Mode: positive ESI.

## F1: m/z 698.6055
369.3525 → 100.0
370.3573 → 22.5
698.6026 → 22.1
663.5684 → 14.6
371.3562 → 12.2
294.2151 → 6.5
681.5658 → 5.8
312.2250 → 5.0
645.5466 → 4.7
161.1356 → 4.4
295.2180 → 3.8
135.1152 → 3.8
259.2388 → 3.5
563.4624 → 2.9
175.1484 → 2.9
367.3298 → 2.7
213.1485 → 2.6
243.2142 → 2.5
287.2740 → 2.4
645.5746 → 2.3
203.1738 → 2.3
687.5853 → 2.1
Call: Ion C45H80NO4+, likely [M+NH4]+ of C45H76O4; structure open. Likely class: Steroids and steroid derivatives. Observed at 8.8 min.
Peak assignments: 369.3525 = C27H45+ | 663.5684 = C45H75O3+ (H2O + NH3 lost) | 698.6026 = precursor

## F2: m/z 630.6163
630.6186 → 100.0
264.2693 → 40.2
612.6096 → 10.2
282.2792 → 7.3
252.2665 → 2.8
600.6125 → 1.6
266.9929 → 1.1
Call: The ion is C42H80NO2+. Likely class: Sphingolipids. Observed at 8.5 min.
Peak assignments: 264.2693 = C18H34N+ | 282.2792 = C18H36NO+ | 612.6096 = C42H78NO+ (H2O lost) | 630.6186 = precursor

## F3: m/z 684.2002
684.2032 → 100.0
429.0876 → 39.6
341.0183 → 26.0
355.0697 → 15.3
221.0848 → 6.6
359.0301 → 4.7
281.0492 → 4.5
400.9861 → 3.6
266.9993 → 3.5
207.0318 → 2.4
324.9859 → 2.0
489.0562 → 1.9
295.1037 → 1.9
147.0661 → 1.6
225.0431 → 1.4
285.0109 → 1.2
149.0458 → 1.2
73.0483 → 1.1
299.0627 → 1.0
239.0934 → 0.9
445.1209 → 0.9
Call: Not annotated. Observed at 8.1 min.

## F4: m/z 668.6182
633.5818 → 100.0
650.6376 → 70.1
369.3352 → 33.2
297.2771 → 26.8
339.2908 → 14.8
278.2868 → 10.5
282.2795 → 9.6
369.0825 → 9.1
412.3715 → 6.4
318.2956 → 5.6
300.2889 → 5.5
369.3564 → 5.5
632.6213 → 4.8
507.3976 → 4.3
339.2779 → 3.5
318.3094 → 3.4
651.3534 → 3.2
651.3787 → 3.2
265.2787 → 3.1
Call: diacylglycerol; DG 18:1_20:0; C41H78O5; [M+NH4]+. Chain lengths come from the fragments; sn-positions and double-bond positions are open. Observed at 8.6 min.
Peak assignments: 282.2795 = C18H36NO+ | 297.2771 = C19H37O2+ | 300.2889 = C18H38NO2+ | 339.2908 = C21H39O3+ | 369.3352 = C23H45O3+ | 633.5818 = C41H77O4+ (H2O + NH3 lost)

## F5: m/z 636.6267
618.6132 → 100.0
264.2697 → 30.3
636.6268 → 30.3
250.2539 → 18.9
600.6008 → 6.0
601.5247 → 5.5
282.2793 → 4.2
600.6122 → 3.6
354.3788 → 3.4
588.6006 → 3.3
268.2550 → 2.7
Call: Fragments are those of a ceramide. Mass fits Cer 41:1;O2, C41H81NO3, as [M+H]+. Only the total of carbons and double bonds is known. Observed at 8.8 min.
Peak assignments: 250.2539 = C17H32N+ | 264.2697 = C18H34N+ | 282.2793 = C18H36NO+ | 636.6268 = precursor

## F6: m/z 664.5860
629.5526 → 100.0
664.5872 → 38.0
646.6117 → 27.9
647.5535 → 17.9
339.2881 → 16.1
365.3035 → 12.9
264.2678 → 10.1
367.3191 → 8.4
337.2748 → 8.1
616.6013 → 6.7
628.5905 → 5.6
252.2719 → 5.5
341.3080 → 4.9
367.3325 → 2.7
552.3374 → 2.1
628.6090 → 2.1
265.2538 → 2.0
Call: Tentative composition C41H78NO5+. Observed at 8.3 min.
Peak assignments: 264.2678 = C18H34N+ | 337.2748 = C21H37O3+ | 339.2881 = C21H39O3+ | 365.3035 = C23H41O3+ | 367.3191 = C23H43O3+ | 629.5526 = C41H73O4+ (H2O + NH3 lost) | 664.5872 = precursor

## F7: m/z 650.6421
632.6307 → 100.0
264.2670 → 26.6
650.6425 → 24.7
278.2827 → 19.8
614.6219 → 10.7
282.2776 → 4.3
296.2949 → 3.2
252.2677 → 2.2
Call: The ion is C42H84NO3+. Likely class: Sphingolipids. Observed at 8.9 min.
Peak assignments: 264.2670 = C18H34N+ | 278.2827 = C19H36N+ | 282.2776 = C18H36NO+ | 614.6219 = C42H80NO+ (2 H2O lost) | 632.6307 = C42H82NO2+ (H2O lost) | 650.6425 = precursor

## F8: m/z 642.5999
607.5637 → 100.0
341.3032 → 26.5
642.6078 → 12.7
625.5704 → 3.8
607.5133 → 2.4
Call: Level 3: DG 18:0_18:0 | C39H76O5 | [M+NH4]+. Observed at 8.9 min.
Peak assignments: 341.3032 = C21H41O3+ | 607.5637 = C39H75O4+ (H2O + NH3 lost) | 642.6078 = precursor

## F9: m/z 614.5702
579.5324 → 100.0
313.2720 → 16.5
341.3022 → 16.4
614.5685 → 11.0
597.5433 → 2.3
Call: Tentative composition C37H76NO5+. Observed at 8.5 min.
Peak assignments: 313.2720 = C19H37O3+ | 579.5324 = C37H71O4+ (H2O + NH3 lost) | 614.5685 = precursor

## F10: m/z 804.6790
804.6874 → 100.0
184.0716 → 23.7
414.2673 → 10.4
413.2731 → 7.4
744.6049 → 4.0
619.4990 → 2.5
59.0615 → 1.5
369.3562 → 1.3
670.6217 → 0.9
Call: ether phosphatidylcholine; PC O-38:0; C46H94NO7P; [M+H]+. Only the total of carbons and double bonds is known. Observed at 8.6 min.

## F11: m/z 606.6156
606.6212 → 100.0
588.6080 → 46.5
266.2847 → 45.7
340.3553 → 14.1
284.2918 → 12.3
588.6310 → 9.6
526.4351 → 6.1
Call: The ion is C40H80NO2+. Likely class: Sphingolipids. Observed at 8.6 min.
Peak assignments: 266.2847 = C18H36N+ | 340.3553 = C22H46NO+ | 588.6080 = C40H78NO+ (H2O lost) | 606.6212 = precursor

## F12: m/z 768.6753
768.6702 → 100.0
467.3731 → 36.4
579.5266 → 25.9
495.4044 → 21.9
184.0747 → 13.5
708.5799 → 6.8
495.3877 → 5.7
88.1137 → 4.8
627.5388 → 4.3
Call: No confident match or formula. Observed at 8.9 min.

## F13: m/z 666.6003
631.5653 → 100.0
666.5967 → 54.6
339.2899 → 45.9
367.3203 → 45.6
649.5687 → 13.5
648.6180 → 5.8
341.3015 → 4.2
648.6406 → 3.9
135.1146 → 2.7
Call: diacylglycerol; DG 18:1_20:1; C41H76O5; [M+NH4]+. Observed at 8.5 min.
Peak assignments: 339.2899 = C21H39O3+ | 367.3203 = C23H43O3+ | 631.5653 = C41H75O4+ (H2O + NH3 lost) | 666.5967 = precursor

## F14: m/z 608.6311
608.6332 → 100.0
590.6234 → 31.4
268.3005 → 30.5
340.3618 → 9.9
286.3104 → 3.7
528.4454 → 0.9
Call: Ion C40H82NO2+, likely [M+H]+ of C40H81NO2; structure open. Likely class: Fatty Acyls. Observed at 9.0 min.
Peak assignments: 268.3005 = C18H38N+ | 286.3104 = C18H40NO+ | 590.6234 = C40H80NO+ (H2O lost) | 608.6332 = precursor
Chance of each structure for C40H81NO2 [M+H]+: 30% N-[(2S,3R)-3-hydroxyoctadecan-2-yl]docosanamide, CCCCCCCCCCCCCCCCCCCCCC(=O)NC(C)C(O)CCCCCCCCCCCCCCC | 5% CCCCCCCCCCCCCCCCCCCCCC(=O)NC(CO)CCCCCCCCCCCCCCCC (in silico) | 65% not listed

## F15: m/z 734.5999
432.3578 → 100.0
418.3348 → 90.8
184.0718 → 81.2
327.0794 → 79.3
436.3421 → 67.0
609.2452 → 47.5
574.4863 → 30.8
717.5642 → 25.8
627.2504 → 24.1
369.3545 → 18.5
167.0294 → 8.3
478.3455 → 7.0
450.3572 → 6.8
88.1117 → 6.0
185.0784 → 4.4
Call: Level 3: PC O-33:0 | C41H84NO7P | [M+H]+. Observed at 8.8 min.
Peak assignments: 88.1117 = C5H14N+ | 184.0718 = C9H12O4+• | 432.3578 = C24H51NO3P+

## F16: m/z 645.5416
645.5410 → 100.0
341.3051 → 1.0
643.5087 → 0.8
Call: Tentative composition C39H74NaO5+. Observed at 8.5 min.
Peak assignments: 341.3051 = C21H41O3+ | 645.5410 = precursor

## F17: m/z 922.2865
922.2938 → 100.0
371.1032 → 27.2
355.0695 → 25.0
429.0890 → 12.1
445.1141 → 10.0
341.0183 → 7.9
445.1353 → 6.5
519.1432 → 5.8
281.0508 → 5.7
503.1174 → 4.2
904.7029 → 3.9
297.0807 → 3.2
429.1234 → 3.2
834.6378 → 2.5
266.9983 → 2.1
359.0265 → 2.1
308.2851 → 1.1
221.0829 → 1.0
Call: No confident match or formula. Observed at 8.3 min.

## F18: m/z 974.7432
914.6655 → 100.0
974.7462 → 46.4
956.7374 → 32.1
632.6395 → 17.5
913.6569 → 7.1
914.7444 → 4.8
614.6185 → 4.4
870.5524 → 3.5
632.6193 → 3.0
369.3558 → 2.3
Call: Ion C54H104NO13+, likely [M+H]+ of C54H103NO13; structure open. Likely class: Sphingolipids. Observed at 8.2 min.
Peak assignments: 914.6655 = C51H94O13+• | 956.7374 = C54H102NO12+ (H2O lost) | 974.7462 = precursor

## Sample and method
Run type: pooled QC
Study: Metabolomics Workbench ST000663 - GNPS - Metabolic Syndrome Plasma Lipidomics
